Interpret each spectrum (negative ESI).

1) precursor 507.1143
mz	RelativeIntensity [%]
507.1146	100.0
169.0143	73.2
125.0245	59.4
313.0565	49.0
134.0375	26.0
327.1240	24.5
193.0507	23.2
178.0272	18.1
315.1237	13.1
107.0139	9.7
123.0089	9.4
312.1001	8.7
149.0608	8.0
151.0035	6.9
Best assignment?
Main product ions: 327.1240 C19H19O5-, 313.0565 C13H13O9-, 169.0143 C7H5O5-, 125.0245 C6H5O3-. Ion formula C23H23O13-; adduct and structure open. CE 27.5.

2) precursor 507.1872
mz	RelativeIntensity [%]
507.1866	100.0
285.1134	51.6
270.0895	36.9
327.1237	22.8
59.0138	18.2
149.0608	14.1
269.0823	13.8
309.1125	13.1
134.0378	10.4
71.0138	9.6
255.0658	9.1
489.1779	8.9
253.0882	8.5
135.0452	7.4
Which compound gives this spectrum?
Fragment formulas: 327.1237 C19H19O5-, 285.1134 C17H17O4-. Likely formula C25H32O11 ([M-H]-, ion C25H31O11-). CE 27.5.

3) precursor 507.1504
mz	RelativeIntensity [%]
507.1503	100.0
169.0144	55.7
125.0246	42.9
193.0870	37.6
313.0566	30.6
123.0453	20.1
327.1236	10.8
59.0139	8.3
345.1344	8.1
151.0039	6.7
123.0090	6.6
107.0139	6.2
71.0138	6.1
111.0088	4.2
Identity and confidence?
Main product ions: 169.0144 C7H5O5-, 125.0246 C6H5O3-. Ion formula C24H27O12-; adduct and structure open. CE 27.5.

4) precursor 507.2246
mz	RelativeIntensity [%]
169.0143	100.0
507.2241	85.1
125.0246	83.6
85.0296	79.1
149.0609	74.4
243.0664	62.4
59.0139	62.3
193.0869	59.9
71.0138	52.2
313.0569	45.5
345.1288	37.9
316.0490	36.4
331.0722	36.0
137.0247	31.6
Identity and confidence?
Fragments: 169.0143 C7H5O5-, 149.0609 C9H9O2-, 125.0246 C6H5O3-, 85.0296 C4H5O2-. Likely formula C26H36O10 ([M-H]-, ion C26H35O10-). CE 27.5.

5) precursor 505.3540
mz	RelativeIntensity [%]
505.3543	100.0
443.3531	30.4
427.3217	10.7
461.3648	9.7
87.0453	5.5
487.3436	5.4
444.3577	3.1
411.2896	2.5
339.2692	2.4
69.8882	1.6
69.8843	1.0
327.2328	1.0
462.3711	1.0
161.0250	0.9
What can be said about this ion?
Main product ions: 443.3531 C29H47O3-, 427.3217 C28H43O3-. Ion formula C30H49O6-; adduct and structure open. CE 27.5.

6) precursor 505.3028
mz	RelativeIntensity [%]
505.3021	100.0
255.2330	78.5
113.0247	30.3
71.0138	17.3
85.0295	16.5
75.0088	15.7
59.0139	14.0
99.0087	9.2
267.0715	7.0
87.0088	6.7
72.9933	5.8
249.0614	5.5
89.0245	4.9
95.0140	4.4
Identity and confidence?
Assigned ions: 255.2330 C16H31O2-, 113.0247 C5H5O3-, 85.0295 C4H5O2-, 71.0138 C3H3O2-. Likely formula C25H46O10 ([M-H]-, ion C25H45O10-). Likely class: Fatty Acyls. CE 27.5.
Candidates for C25H46O10 [M-H]-, with the chance of each: 0.09 CCCCCCCCCCCCCCCC(=O)OCC(O)COC1OC(C(=O)O)C(O)C(O)C1O (in silico); 0.05 CCCCCCCCCCCCCCCC(=O)OCC(CO)OC1OC(C(=O)O)C(O)C(O)C1O (in silico); 0.86 other

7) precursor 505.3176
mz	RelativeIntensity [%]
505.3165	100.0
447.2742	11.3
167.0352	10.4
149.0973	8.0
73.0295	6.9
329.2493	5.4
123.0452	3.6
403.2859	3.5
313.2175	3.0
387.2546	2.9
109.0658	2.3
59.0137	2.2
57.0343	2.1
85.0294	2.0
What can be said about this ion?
Peaks explained: 447.2742 C26H39O6-, 167.0352 C8H7O4-, 149.0973 C10H13O-, 73.0295 C3H5O2-. Best ion formula, uncertain: C29H45O7-. CE 27.5.

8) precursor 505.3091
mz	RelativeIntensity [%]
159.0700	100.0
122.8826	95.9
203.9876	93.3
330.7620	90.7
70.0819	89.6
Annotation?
Unassigned. CE 27.5.

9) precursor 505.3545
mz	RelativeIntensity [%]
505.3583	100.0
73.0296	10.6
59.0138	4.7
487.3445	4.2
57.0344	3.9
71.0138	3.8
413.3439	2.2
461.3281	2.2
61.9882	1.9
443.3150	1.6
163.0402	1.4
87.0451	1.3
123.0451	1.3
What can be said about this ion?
No confident match or formula. CE 27.5.

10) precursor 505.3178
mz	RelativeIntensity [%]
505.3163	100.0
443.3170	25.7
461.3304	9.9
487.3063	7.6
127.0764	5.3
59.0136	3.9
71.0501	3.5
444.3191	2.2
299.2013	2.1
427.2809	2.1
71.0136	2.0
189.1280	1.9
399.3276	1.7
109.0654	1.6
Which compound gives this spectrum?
Assigned ions: 487.3063 C29H43O6-, 443.3170 C28H43O4-, 127.0764 C7H11O2-. Likely formula C29H46O7 ([M-H]-, ion C29H45O7-). CE 27.5.

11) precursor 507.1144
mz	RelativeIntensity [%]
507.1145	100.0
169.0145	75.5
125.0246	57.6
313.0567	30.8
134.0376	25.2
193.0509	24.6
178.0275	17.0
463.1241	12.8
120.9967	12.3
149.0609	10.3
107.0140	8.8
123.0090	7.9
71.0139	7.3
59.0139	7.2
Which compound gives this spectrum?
Fragments: 313.0567 C13H13O9-, 169.0145 C7H5O5-, 125.0246 C6H5O3-. Ion formula C23H23O13-; adduct and structure open. CE 27.5.

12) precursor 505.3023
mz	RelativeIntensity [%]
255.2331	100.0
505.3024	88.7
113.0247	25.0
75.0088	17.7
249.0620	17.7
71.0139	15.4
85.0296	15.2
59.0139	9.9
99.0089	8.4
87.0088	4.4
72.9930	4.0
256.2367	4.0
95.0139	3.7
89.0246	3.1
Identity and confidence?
Main product ions: 255.2331 C16H31O2-, 249.0620 C9H13O8-, 113.0247 C5H5O3-, 75.0088 C2H3O3-. Likely formula C25H46O10 ([M-H]-, ion C25H45O10-). Likely class: Fatty Acyls. CE 27.5.
Candidates for C25H46O10 [M-H]-, with the chance of each: 0.09 CCCCCCCCCCCCCCCC(=O)OCC(O)COC1OC(C(=O)O)C(O)C(O)C1O (in silico); 0.05 CCCCCCCCCCCCCCCC(=O)OCC(CO)OC1OC(C(=O)O)C(O)C(O)C1O (in silico); 0.86 other

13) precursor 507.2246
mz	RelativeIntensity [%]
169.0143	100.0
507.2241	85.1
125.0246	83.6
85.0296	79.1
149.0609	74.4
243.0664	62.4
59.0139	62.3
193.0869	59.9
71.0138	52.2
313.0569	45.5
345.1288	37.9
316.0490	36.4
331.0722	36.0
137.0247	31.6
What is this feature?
Main product ions: 169.0143 C7H5O5-, 125.0246 C6H5O3-. Likely formula C26H36O10 ([M-H]-, ion C26H35O10-). CE 27.5.

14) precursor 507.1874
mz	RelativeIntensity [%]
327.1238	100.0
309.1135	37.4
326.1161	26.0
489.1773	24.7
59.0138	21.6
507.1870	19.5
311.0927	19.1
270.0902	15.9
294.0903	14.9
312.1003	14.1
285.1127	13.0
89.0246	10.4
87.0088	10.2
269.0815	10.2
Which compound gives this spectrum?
Peaks explained: 489.1773 C25H29O10-, 327.1238 C19H19O5-, 309.1135 C19H17O4-. Likely formula C25H32O11 ([M-H]-, ion C25H31O11-). CE 27.5.

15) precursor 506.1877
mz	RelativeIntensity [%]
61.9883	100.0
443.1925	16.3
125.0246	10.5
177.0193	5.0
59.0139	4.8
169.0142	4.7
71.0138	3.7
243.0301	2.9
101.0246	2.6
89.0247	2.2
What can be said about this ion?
Main product ions: 177.0193 C9H5O4-, 169.0142 C7H5O5-, 125.0246 C6H5O3-, 59.0139 C2H3O2-. The ion is best explained as C21H32NO13-. CE 27.5.

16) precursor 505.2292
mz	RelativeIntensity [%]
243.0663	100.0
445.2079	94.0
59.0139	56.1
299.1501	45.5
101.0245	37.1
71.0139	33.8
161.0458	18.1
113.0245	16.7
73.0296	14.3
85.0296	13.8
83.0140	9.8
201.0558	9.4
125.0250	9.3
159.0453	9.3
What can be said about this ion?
Assigned ions: 445.2079 C21H33O10-, 299.1501 C15H23O6-, 243.0663 C14H11O4-, 59.0139 C2H3O2-. Likely formula C21H34O10 ([M+CH3COO]-, ion C23H37O12-). CE 27.5.

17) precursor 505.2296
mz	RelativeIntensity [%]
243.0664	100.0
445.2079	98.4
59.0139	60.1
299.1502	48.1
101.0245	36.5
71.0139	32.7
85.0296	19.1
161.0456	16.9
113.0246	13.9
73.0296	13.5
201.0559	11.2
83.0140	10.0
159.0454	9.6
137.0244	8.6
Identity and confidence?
Main product ions: 445.2079 C21H33O10-, 243.0664 C14H11O4-. Likely formula C21H34O10 ([M+CH3COO]-, ion C23H37O12-). CE 27.5.

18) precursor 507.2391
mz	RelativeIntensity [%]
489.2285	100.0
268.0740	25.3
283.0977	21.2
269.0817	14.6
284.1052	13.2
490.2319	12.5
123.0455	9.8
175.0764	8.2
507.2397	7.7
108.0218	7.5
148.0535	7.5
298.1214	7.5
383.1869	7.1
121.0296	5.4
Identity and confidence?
Fragment formulas: 489.2285 C30H33O6-, 283.0977 C17H15O4-, 269.0817 C16H13O4-. Likely formula C30H36O7 ([M-H]-, ion C30H35O7-). CE 27.5.

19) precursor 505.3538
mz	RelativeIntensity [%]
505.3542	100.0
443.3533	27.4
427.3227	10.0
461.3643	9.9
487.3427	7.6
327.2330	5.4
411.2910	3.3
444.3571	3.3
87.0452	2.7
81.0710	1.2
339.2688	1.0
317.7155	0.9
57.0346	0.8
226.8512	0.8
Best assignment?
Main product ions: 487.3427 C30H47O5-, 461.3643 C29H49O4-, 443.3533 C29H47O3-, 427.3227 C28H43O3-, 411.2910 C27H39O3-, 327.2330 C22H31O2-. Ion formula C30H49O6-; adduct and structure open. CE 27.5.

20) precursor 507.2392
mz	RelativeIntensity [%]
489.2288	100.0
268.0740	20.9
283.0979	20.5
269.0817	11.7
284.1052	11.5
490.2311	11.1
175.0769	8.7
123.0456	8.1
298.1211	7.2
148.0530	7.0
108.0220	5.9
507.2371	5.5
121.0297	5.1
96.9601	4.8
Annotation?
Peaks explained: 489.2288 C30H33O6-, 283.0979 C17H15O4-, 269.0817 C16H13O4-. Likely formula C30H36O7 ([M-H]-, ion C30H35O7-). CE 27.5.

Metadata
Study organism: Callistemon rigidus
MS platform: Q Exactive
Study: Reference metabolome of Callistemon rigidus, several tissues, redundant spectra removed
